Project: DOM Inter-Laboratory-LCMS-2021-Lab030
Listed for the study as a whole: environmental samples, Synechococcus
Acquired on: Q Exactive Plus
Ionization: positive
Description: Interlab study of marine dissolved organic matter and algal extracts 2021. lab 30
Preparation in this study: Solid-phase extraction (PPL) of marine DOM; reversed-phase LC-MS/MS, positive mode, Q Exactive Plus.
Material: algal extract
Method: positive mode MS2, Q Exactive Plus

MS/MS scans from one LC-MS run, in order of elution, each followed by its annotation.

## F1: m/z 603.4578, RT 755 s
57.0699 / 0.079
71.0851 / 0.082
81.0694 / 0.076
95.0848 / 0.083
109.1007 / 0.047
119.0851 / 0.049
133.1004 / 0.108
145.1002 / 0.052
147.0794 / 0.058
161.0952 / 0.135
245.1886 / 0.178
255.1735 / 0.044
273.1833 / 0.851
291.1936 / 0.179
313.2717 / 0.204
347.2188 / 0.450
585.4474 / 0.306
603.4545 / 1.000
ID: Not annotated.

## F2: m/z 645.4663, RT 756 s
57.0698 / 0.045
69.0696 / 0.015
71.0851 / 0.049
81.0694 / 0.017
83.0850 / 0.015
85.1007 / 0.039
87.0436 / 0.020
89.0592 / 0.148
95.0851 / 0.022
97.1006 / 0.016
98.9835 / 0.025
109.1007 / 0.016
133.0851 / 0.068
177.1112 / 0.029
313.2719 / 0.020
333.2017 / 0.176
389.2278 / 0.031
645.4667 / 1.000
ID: C37H66NaO7+; most likely C37H66O7 as [M+Na]+. No structure assigned. Another ion of the same compound would help confirm this.

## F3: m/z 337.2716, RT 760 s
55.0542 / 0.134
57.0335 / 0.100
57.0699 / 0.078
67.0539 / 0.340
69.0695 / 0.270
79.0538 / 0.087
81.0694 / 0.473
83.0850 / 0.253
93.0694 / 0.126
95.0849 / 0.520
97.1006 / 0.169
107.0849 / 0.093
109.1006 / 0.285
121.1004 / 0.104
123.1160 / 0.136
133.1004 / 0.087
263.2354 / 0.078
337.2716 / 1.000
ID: Fragments: 95.0849 C7H11+, 81.0694 C6H9+. Composition C21H37O3+; not identified further.

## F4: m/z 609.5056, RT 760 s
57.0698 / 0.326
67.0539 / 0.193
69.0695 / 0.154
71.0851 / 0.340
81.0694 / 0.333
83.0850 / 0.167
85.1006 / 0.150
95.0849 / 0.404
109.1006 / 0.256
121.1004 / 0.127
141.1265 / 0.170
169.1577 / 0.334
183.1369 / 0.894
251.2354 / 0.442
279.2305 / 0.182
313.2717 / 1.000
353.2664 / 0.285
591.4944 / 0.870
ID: C37H69O6+; most likely C37H68O6 as [M+H]+. No structure assigned. Likely class: Glycerolipids.

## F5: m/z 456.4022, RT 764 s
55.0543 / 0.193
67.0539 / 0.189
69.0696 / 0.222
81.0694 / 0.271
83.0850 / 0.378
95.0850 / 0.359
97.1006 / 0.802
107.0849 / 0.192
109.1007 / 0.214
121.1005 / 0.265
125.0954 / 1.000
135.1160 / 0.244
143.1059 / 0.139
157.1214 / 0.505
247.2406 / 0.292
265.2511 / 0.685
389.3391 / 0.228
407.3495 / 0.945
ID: Assigned ions: 407.3495 C26H47O3+, 265.2511 C18H33O+, 125.0954 C8H13O+, 97.1006 C7H13+. Composition C27H54NO4+; not identified further.
